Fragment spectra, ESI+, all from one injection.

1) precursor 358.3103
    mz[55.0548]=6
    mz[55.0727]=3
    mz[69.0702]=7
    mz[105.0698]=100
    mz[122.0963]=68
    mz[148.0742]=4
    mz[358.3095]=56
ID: Ion C24H40NO+, likely [M+H]+ of C24H39NO; structure open. Estimated probability 0.96. Eluted at 8.3 min.
Assigned peaks: 55.0548 = C4H7+ | 69.0702 = C5H9+ | 105.0698 = C8H9+ | 122.0963 = C8H12N+ | 358.3095 = C24H40NO+ precursor

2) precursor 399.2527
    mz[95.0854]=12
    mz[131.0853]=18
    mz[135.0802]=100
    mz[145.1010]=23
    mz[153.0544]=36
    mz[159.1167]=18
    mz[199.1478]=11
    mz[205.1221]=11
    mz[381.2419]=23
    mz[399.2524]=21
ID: Ion C25H35O4+, likely [M+H]+ of C25H34O4; structure open. Class: Prenol lipids. Estimated probability 0.85. Eluted at 7.7 min.
Structure candidates for C25H34O4 [M+H]+, most likely first: CC(=CCCc1ccoc1)CCC=C(C)CCCC(C)=Cc1oc(O)c(C)c1O (30%) | other (70%)
Assigned peaks: 95.0854 = C7H11+ | 131.0853 = C10H11+ | 135.0802 = C9H11O+ | 145.1010 = C11H13+ | 153.0544 = C8H9O3+ | 159.1167 = C12H15+ | 199.1478 = C15H19+ | 205.1221 = C13H17O2+ | 381.2419 = C25H33O3+ (H2O lost) | 399.2524 = C25H35O4+ precursor

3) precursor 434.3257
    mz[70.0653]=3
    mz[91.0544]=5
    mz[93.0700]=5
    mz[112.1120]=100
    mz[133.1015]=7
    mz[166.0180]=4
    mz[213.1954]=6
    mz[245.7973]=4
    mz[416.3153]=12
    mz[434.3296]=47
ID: Composition C26H44NO4+; not identified further. Estimated probability 1.00. Eluted at 6.1 min.
Assigned peaks: 91.0544 = C7H7+ | 93.0700 = C7H9+ | 112.1120 = C7H14N+ | 133.1015 = C10H13+ | 416.3153 = C26H42NO3+ (H2O lost) | 434.3296 = C26H44NO4+ precursor

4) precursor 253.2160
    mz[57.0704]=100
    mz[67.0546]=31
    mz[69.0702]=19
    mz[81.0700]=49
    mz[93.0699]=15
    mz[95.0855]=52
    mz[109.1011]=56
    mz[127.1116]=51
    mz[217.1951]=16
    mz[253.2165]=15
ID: Composition C16H29O2+; not identified further. Estimated probability 1.00. Eluted at 6.5 min.
Assigned peaks: 57.0704 = C4H9+ | 67.0546 = C5H7+ | 69.0702 = C5H9+ | 81.0700 = C6H9+ | 93.0699 = C7H9+ | 95.0855 = C7H11+ | 109.1011 = C8H13+ | 127.1116 = C8H15O+ | 217.1951 = C16H25+ (2 H2O lost) | 253.2165 = C16H29O2+ precursor

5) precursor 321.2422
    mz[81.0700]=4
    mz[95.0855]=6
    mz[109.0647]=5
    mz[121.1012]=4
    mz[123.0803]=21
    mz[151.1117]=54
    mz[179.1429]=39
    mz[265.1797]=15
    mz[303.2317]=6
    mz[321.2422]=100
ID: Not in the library, but it fragments like FA 18:3 offset by +42.0106 = +C2H2O. Ion C20H33O3+, neutral C20H32O3. The link is tentative. Eluted at 6.4 min.
Assigned peaks: 81.0700 = C6H9+ | 95.0855 = C7H11+ | 109.0647 = C7H9O+ | 121.1012 = C9H13+ | 123.0803 = C8H11O+ | 151.1117 = C10H15O+ | 179.1429 = C12H19O+ | 265.1797 = C16H25O3+ (C4H8 lost) | 303.2317 = C20H31O2+ (H2O lost) | 321.2422 = C20H33O3+ precursor

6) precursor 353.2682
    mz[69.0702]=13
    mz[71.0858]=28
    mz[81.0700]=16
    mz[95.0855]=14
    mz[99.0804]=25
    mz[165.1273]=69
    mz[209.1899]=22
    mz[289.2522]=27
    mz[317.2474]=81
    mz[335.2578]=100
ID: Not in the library, but it fragments like FA 18:2;O offset by +56.0262 = +C3H4O. Formula C21H36O4, [M+H]+. Treat the relationship as a lead only. Eluted at 6.8 min.
Assigned peaks: 81.0700 = C6H9+ | 95.0855 = C7H11+ | 99.0804 = C6H11O+ | 165.1273 = C11H17O+ | 289.2522 = C20H33O+ (CH2O2 + H2O lost) | 317.2474 = C21H33O2+ (2 H2O lost) | 335.2578 = C21H35O3+ (H2O lost)

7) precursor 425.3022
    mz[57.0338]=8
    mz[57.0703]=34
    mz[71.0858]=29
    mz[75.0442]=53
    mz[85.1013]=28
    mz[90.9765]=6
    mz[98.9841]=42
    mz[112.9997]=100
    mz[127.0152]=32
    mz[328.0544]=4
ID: Ion C21H46O6P+, likely [M+H]+ of C21H45O6P; structure open. Estimated probability 0.93. Eluted at 7.6 min.
Structure candidates for C21H45O6P [M+H]+, most likely first: CCCCCCCCCCCCCCCCCOCC(O)COP(=O)(O)OC (in silico) (15%) | COP(=O)(O)OCC(O)COCCCCCCCCCCCCCCC(C)C (in silico) (3%) | CCCCCCCC(C)CCCCCCCCOCC(O)COP(=O)(O)OC (in silico) (3%) | other (79%)
Assigned peaks: 57.0338 = C3H5O+ | 57.0703 = C4H9+ | 71.0858 = C5H11+ | 75.0442 = C3H7O2+ | 85.1013 = C6H13+ | 98.9841 = H4O4P+ | 112.9997 = CH6O4P+ | 127.0152 = C2H8O4P+

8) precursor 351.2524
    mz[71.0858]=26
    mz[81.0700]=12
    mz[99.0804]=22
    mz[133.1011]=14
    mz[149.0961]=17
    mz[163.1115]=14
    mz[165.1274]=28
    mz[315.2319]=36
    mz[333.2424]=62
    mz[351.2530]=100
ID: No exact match. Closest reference: FA 18:2;O3 ([M+H-2H2O]+ 293.2111), shifted by +58.0419 (+C3H6O). Ion formula C21H35O4+. The formula is firmer than the structure. Eluted at 6.5 min.
Assigned peaks: 81.0700 = C6H9+ | 133.1011 = C10H13+ | 149.0961 = C10H13O+ | 163.1115 = C11H15O+ | 165.1274 = C11H17O+ | 315.2319 = C21H31O2+ (2 H2O lost) | 333.2424 = C21H33O3+ (H2O lost) | 351.2530 = C21H35O4+ precursor

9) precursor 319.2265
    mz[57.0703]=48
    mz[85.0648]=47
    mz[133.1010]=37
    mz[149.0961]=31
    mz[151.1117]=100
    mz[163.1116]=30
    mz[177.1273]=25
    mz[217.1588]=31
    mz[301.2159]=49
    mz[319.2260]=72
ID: Composition C20H31O3+; not identified further. Estimated probability 1.00. Eluted at 6.2 min.
Assigned peaks: 57.0703 = C4H9+ | 85.0648 = C5H9O+ | 133.1010 = C10H13+ | 149.0961 = C10H13O+ | 151.1117 = C10H15O+ | 163.1116 = C11H15O+ | 177.1273 = C12H17O+ | 217.1588 = C15H21O+ | 301.2159 = C20H29O2+ (H2O lost) | 319.2260 = C20H31O3+ precursor

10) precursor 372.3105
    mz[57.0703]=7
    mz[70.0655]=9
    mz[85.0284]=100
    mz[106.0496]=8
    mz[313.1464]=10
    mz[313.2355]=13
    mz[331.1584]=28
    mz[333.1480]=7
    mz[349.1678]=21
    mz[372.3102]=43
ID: Composition C21H42NO4+; not identified further. Class: Fatty Acyls. Estimated probability 0.98. Eluted at 5.8 min.
Assigned peaks: 57.0703 = C4H9+ | 70.0655 = C4H8N+ | 85.0284 = C4H5O2+ | 106.0496 = C3H8NO3+ | 372.3102 = C21H42NO4+ precursor

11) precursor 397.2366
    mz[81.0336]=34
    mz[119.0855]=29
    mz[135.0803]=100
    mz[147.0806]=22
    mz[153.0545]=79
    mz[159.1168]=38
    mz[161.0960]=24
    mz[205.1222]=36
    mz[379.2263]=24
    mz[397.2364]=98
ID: Composition C25H33O4+; not identified further. Estimated probability 0.98. Eluted at 6.4 min.
Structure candidates for C25H32O4 [M+H]+, most likely first: CC(=CC=CC1(C)CCCc2ccoc21)CCCC(C)C=C1OC(=O)C(C)=C1O (13%) | CC(C=CC=C(C)CCCC(C)C=C1OC(=O)C(C)=C1O)=CCCc1ccoc1 (in silico) (5%) | Ircinianin, CC(=CC1C=C(C)C2CCC(C)C2C12OC(=O)C(C)=C2O)CCCc1ccoc1 (4%) | other (78%)
Assigned peaks: 81.0336 = C5H5O+ | 119.0855 = C9H11+ | 135.0803 = C9H11O+ | 147.0806 = C10H11O+ | 153.0545 = C8H9O3+ | 159.1168 = C12H15+ | 161.0960 = C11H13O+ | 205.1222 = C13H17O2+ | 379.2263 = C25H31O3+ (H2O lost) | 397.2364 = C25H33O4+ precursor

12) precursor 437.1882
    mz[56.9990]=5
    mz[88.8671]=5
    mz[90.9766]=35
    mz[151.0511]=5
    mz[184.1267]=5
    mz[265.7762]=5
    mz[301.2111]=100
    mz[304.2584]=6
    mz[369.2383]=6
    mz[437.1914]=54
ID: Not annotated. Eluted at 8.3 min.

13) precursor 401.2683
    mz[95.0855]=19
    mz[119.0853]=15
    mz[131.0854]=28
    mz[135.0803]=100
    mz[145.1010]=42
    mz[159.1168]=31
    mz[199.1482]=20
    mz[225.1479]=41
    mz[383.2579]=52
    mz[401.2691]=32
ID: Ion formula probably C25H37O4+. Estimated probability 0.87. Eluted at 6.3 min.
Structure candidates for C25H36O4 [M+H]+, most likely first: CC(=CC=CC(C)CC1OC(=O)C(C)=C1O)CCCC(C)CCCc1ccoc1 (10%) | other (90%)
Assigned peaks: 95.0855 = C7H11+ | 119.0853 = C9H11+ | 131.0854 = C10H11+ | 135.0803 = C9H11O+ | 145.1010 = C11H13+ | 159.1168 = C12H15+ | 199.1482 = C15H19+ | 225.1479 = C13H21O3+ | 383.2579 = C25H35O3+ (H2O lost) | 401.2691 = C25H37O4+ precursor

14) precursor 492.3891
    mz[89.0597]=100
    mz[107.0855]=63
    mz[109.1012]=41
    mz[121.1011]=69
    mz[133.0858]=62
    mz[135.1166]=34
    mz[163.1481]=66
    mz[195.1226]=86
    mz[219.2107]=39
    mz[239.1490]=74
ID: Ion C26H54NO7+, likely [M+NH4]+ of C26H50O7; structure open. Estimated probability 0.93. Eluted at 6.2 min.
Assigned peaks: 107.0855 = C8H11+ | 109.1012 = C8H13+ | 121.1011 = C9H13+ | 135.1166 = C10H15+ | 163.1481 = C12H19+ | 195.1226 = C8H19O5+ | 219.2107 = C16H27+ | 239.1490 = C10H23O6+

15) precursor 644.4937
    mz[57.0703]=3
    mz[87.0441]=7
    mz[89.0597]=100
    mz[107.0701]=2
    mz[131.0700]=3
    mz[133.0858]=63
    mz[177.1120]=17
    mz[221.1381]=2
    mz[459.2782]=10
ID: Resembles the [M+NH4]+ spectrum of Polidocanol (CCCCCCCCCCCCOCCOCCOCCOCCOCCOCCOCCOCCOCCO, m/z 600.4681); the precursor differs by +C2H4O. Ion C32H70NO11+, neutral C32H66O11. Treat the relationship as a lead only. Eluted at 6.7 min.
Assigned peaks: 57.0703 = C4H9+ | 87.0441 = C4H7O2+ | 89.0597 = C4H9O2+ | 107.0701 = C4H11O3+ | 131.0700 = C6H11O3+ | 133.0858 = C6H13O3+ | 177.1120 = C8H17O4+ | 221.1381 = C10H21O5+ | 459.2782 = C20H43O11+

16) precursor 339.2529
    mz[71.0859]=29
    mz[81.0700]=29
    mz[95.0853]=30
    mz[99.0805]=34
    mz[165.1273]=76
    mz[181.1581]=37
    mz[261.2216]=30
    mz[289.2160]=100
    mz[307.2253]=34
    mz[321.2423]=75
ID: Ion C20H35O4+, likely [M+H]+ of C20H34O4; structure open. Estimated probability 0.96. Eluted at 7.1 min.
Assigned peaks: 71.0859 = C5H11+ | 81.0700 = C6H9+ | 95.0853 = C7H11+ | 99.0805 = C6H11O+ | 165.1273 = C11H17O+ | 181.1581 = C12H21O+ | 261.2216 = C18H29O+ (C2H6O3 lost) | 289.2160 = C19H29O2+ (CH6O2 lost) | 321.2423 = C20H33O3+ (H2O lost)

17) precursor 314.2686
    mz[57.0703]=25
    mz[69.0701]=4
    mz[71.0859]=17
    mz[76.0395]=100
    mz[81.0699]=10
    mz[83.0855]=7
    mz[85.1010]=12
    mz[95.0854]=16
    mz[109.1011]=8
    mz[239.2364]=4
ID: Putatively N-palmitoylglycine (C18H35NO3, [M+H]+): CCCCCCCCCCCCCCCC(=O)NCC(=O)O The spectrum does not place double bonds or branches. Eluted at 7.3 min.
Assigned peaks: 57.0703 = C4H9+ | 69.0701 = C5H9+ | 71.0859 = C5H11+ | 76.0395 = C2H6NO2+ | 81.0699 = C6H9+ | 83.0855 = C6H11+ | 85.1010 = C6H13+ | 95.0854 = C7H11+ | 109.1011 = C8H13+

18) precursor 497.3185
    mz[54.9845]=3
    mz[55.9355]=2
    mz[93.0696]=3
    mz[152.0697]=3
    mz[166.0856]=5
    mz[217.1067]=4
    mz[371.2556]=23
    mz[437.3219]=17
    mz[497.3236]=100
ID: No annotation. Eluted at 8.3 min.

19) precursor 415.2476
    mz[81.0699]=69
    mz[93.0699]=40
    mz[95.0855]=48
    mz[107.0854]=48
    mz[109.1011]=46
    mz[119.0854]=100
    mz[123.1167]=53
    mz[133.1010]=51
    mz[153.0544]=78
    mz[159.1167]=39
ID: Ion C25H35O5+, likely [M+H]+ of C25H34O5; structure open. Estimated probability 0.93. Eluted at 6.7 min.
Assigned peaks: 81.0699 = C6H9+ | 93.0699 = C7H9+ | 95.0855 = C7H11+ | 107.0854 = C8H11+ | 109.1011 = C8H13+ | 119.0854 = C9H11+ | 123.1167 = C9H15+ | 133.1010 = C10H13+ | 153.0544 = C8H9O3+ | 159.1167 = C12H15+

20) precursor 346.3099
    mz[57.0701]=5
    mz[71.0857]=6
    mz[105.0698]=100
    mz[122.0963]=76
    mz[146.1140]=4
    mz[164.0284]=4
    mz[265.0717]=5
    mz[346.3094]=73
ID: Ion C23H40NO+, likely [M+H]+ of C23H39NO; structure open. Estimated probability 0.98. Eluted at 8.4 min.
Structure candidates for C23H39NO [M+H]+, most likely first: N-(2-phenylethyl)pentadecanamide, CCCCCCCCCCCCCCC(=O)NCCc1ccccc1 (5%) | other (95%)
Assigned peaks: 57.0701 = C4H9+ | 71.0857 = C5H11+ | 105.0698 = C8H9+ | 122.0963 = C8H12N+ | 346.3094 = C23H40NO+ precursor

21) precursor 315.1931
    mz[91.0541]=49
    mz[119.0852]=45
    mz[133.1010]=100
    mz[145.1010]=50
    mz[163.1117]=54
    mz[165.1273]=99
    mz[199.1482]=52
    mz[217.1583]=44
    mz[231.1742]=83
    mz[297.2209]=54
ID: Composition C18H28NaO3+; not identified further. Another ion of the same compound would help confirm this. Estimated probability 0.93. Eluted at 6.8 min.
Assigned peaks: 91.0541 = C7H7+ | 119.0852 = C9H11+ | 133.1010 = C10H13+ | 145.1010 = C11H13+ | 163.1117 = C11H15O+ | 165.1273 = C11H17O+ | 199.1482 = C15H19+ | 217.1583 = C15H21O+ (C3H7NaO2 lost) | 231.1742 = C16H23O+ (C2H5NaO2 lost)

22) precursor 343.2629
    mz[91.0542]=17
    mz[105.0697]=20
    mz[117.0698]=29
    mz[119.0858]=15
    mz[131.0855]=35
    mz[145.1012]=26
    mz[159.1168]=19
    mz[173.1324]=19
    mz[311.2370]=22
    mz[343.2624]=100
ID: Composition C23H35O2+; not identified further. Estimated probability 1.00. Eluted at 7.6 min.
Assigned peaks: 91.0542 = C7H7+ | 105.0697 = C8H9+ | 117.0698 = C9H9+ | 119.0858 = C9H11+ | 131.0855 = C10H11+ | 145.1012 = C11H13+ | 159.1168 = C12H15+ | 173.1324 = C13H17+ | 311.2370 = C22H31O+ (CH4O lost) | 343.2624 = C23H35O2+ precursor

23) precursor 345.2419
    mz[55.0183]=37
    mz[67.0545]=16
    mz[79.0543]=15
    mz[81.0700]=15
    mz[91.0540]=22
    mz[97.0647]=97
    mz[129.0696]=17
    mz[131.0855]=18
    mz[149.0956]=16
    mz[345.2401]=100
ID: Unassigned. Eluted at 6.9 min.

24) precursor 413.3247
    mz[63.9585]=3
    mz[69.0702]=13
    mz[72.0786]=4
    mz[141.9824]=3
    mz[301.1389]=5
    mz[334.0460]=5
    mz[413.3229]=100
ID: No confident match or formula. Eluted at 8.0 min.

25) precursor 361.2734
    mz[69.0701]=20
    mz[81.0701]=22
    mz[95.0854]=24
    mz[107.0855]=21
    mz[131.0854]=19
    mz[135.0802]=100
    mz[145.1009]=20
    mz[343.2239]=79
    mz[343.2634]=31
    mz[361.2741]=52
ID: Composition C23H37O3+; not identified further. Estimated probability 1.00. Eluted at 6.4 min.
Assigned peaks: 69.0701 = C5H9+ | 81.0701 = C6H9+ | 95.0854 = C7H11+ | 107.0855 = C8H11+ | 131.0854 = C10H11+ | 135.0802 = C9H11O+ | 145.1009 = C11H13+ | 343.2634 = C23H35O2+ (H2O lost) | 361.2741 = C23H37O3+ precursor

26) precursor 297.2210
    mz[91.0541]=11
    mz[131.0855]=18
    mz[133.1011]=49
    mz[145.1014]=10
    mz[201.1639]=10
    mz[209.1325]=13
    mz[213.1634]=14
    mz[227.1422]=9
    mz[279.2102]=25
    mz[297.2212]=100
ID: Composition C21H29O+; not identified further. Estimated probability 0.99. Eluted at 6.5 min.
Assigned peaks: 91.0541 = C7H7+ | 131.0855 = C10H11+ | 133.1011 = C10H13+ | 145.1014 = C11H13+ | 201.1639 = C15H21+ (C6H8O lost) | 209.1325 = C16H17+ (C5H12O lost) | 213.1634 = C16H21+ (C5H8O lost) | 227.1422 = C16H19O+ (C5H10 lost) | 279.2102 = C21H27+ (H2O lost) | 297.2212 = C21H29O+ precursor

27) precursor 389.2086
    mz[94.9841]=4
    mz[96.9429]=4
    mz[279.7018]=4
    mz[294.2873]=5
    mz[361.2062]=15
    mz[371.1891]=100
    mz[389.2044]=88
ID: Not annotated. Eluted at 6.5 min.

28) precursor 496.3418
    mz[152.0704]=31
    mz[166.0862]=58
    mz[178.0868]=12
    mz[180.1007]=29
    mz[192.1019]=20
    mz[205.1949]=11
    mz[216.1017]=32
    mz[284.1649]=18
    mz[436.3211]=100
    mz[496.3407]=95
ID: Composition C31H46NO4+; not identified further. Estimated probability 0.99. Eluted at 8.3 min.
Assigned peaks: 152.0704 = C8H10NO2+ | 166.0862 = C9H12NO2+ | 178.0868 = C10H12NO2+ | 192.1019 = C11H14NO2+ | 205.1949 = C15H25+ | 216.1017 = C13H14NO2+ | 284.1649 = C18H22NO2+ | 436.3211 = C29H42NO2+ (C2H4O2 lost) | 496.3407 = C31H46NO4+ precursor

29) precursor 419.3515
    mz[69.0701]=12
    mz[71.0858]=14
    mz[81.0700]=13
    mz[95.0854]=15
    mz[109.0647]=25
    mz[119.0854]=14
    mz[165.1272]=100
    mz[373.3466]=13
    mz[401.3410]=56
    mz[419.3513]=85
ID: Composition C27H47O3+; not identified further. Estimated probability 0.99. Eluted at 8.5 min.
Assigned peaks: 69.0701 = C5H9+ | 71.0858 = C5H11+ | 81.0700 = C6H9+ | 95.0854 = C7H11+ | 109.0647 = C7H9O+ | 119.0854 = C9H11+ | 165.1272 = C11H17O+ | 373.3466 = C26H45O+ (CH2O2 lost) | 401.3410 = C27H45O2+ (H2O lost) | 419.3513 = C27H47O3+ precursor

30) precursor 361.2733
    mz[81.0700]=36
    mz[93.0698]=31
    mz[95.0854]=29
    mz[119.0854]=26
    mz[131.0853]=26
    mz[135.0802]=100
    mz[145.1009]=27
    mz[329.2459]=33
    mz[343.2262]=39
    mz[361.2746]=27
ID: Composition C23H37O3+; not identified further. Estimated probability 1.00. Eluted at 6.0 min.
Assigned peaks: 81.0700 = C6H9+ | 93.0698 = C7H9+ | 95.0854 = C7H11+ | 119.0854 = C9H11+ | 131.0853 = C10H11+ | 135.0802 = C9H11O+ | 145.1009 = C11H13+ | 361.2746 = C23H37O3+ precursor

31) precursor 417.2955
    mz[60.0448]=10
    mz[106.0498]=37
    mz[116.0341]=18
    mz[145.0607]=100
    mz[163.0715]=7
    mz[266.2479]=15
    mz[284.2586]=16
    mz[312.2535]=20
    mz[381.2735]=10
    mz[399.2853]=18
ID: Ion C21H41N2O6+, likely [M+H]+ of C21H40N2O6; structure open. Class: Carboxylic acids and derivatives. Estimated probability 0.99. Eluted at 6.0 min.
Structure candidates for C21H40N2O6 [M+H]+, most likely first: CCCCCCCCCCCCCC(O)CC(=O)NCC(=O)NC(CO)C(=O)O (in silico) (15%) | CC(C)CCCCCCCCCCC(O)CC(=O)NCC(=O)NC(CO)C(=O)O (in silico) (6%) | other (79%)
Assigned peaks: 60.0448 = C2H6NO+ | 106.0498 = C3H8NO3+ | 116.0341 = C4H6NO3+ | 145.0607 = C5H9N2O3+ | 163.0715 = C5H11N2O4+ | 266.2479 = C17H32NO+ | 284.2586 = C17H34NO2+ | 312.2535 = C18H34NO3+ | 381.2735 = C21H37N2O4+ (2 H2O lost) | 399.2853 = C21H39N2O5+ (H2O lost)

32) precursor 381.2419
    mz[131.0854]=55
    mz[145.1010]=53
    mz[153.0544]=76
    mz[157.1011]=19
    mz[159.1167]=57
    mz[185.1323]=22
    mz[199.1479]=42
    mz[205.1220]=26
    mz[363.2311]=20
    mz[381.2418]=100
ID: Composition C25H33O3+; not identified further. Estimated probability 1.00. Eluted at 7.8 min.
Assigned peaks: 131.0854 = C10H11+ | 145.1010 = C11H13+ | 153.0544 = C8H9O3+ | 157.1011 = C12H13+ | 159.1167 = C12H15+ | 185.1323 = C14H17+ | 199.1479 = C15H19+ | 205.1220 = C13H17O2+ | 363.2311 = C25H31O2+ (H2O lost) | 381.2418 = C25H33O3+ precursor

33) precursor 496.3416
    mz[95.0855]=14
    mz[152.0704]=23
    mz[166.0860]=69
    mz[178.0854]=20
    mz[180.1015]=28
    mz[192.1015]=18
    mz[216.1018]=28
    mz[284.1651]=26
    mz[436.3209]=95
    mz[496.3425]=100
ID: Composition C31H46NO4+; not identified further. Estimated probability 0.99. Eluted at 7.5 min.
Assigned peaks: 95.0855 = C7H11+ | 152.0704 = C8H10NO2+ | 166.0860 = C9H12NO2+ | 178.0854 = C10H12NO2+ | 180.1015 = C10H14NO2+ | 192.1015 = C11H14NO2+ | 216.1018 = C13H14NO2+ | 284.1651 = C18H22NO2+ | 436.3209 = C29H42NO2+ (C2H4O2 lost) | 496.3425 = C31H46NO4+ precursor

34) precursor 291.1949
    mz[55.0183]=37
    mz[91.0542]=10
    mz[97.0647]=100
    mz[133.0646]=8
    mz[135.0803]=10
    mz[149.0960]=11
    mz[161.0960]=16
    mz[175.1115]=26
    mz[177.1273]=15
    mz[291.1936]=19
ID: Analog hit: Medrysone | CC(=O)C1CCC2C3CC(C)C4=CC(=O)CCC4(C)C3C(O)CC12C | [M+H]+ | delta -54.0470 | -C4H6. Likely C18H26O3, observed as [M+H]+. The scaffold is a hypothesis. Eluted at 6.0 min.
Assigned peaks: 55.0183 = C3H3O+ | 91.0542 = C7H7+ | 97.0647 = C6H9O+ | 135.0803 = C9H11O+ | 149.0960 = C10H13O+ | 161.0960 = C11H13O+ | 175.1115 = C12H15O+ | 177.1273 = C12H17O+ | 291.1936 = C18H27O3+ precursor

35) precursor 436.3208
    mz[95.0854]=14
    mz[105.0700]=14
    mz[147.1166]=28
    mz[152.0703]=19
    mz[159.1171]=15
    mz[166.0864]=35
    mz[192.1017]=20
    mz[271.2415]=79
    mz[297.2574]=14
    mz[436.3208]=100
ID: Ion formula probably C29H42NO2+. May be an in-source fragment. Estimated probability 0.60. Eluted at 7.3 min.
Assigned peaks: 95.0854 = C7H11+ | 105.0700 = C8H9+ | 147.1166 = C11H15+ | 152.0703 = C8H10NO2+ | 159.1171 = C12H15+ | 166.0864 = C9H12NO2+ | 192.1017 = C11H14NO2+ | 271.2415 = C20H31+ | 297.2574 = C22H33+ | 436.3208 = C29H42NO2+ precursor

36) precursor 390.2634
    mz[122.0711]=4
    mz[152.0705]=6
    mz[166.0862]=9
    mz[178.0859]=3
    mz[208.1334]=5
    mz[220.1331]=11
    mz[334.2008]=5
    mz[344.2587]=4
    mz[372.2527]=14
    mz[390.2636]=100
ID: Ion C23H36NO4+, likely [M+H]+ of C23H35NO4; structure open. Estimated probability 0.89. Eluted at 6.6 min.
Assigned peaks: 152.0705 = C8H10NO2+ | 166.0862 = C9H12NO2+ | 178.0859 = C10H12NO2+ | 208.1334 = C12H18NO2+ | 220.1331 = C13H18NO2+ | 334.2008 = C19H28NO4+ (C4H8 lost) | 344.2587 = C22H34NO2+ (CH2O2 lost) | 372.2527 = C23H34NO3+ (H2O lost) | 390.2636 = C23H36NO4+ precursor

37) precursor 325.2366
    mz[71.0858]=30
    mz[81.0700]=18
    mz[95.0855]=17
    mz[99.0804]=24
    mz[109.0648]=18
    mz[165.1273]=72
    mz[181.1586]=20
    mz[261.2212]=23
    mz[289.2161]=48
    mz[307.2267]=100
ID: Level 3: related to FA 18:2;O, with +CO (+27.9949 Da). So [M+H]+ of C19H32O4. The link is tentative. Eluted at 6.1 min.
Assigned peaks: 81.0700 = C6H9+ | 95.0855 = C7H11+ | 99.0804 = C6H11O+ | 109.0648 = C7H9O+ | 165.1273 = C11H17O+ | 181.1586 = C12H21O+ | 261.2212 = C18H29O+ (CH2O2 + H2O lost) | 289.2161 = C19H29O2+ (2 H2O lost) | 307.2267 = C19H31O3+ (H2O lost)

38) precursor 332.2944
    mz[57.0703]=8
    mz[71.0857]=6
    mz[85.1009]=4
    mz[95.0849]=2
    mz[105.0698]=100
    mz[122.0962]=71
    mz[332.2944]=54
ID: Ion C22H38NO+, likely [M+H]+ of C22H37NO; structure open. Class: Fatty Acyls. Estimated probability 0.99. Eluted at 8.1 min.
Structure candidates for C22H37NO [M+H]+, most likely first: phenylethylamide 331, CCCCCCCCCCCCCC(=O)NCCc1ccccc1 (30%) | other (70%)
Assigned peaks: 57.0703 = C4H9+ | 71.0857 = C5H11+ | 85.1009 = C6H13+ | 105.0698 = C8H9+ | 122.0962 = C8H12N+ | 332.2944 = C22H38NO+ precursor

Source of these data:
Source given for the study: environmental samples
Instrument: Q Exactive
Study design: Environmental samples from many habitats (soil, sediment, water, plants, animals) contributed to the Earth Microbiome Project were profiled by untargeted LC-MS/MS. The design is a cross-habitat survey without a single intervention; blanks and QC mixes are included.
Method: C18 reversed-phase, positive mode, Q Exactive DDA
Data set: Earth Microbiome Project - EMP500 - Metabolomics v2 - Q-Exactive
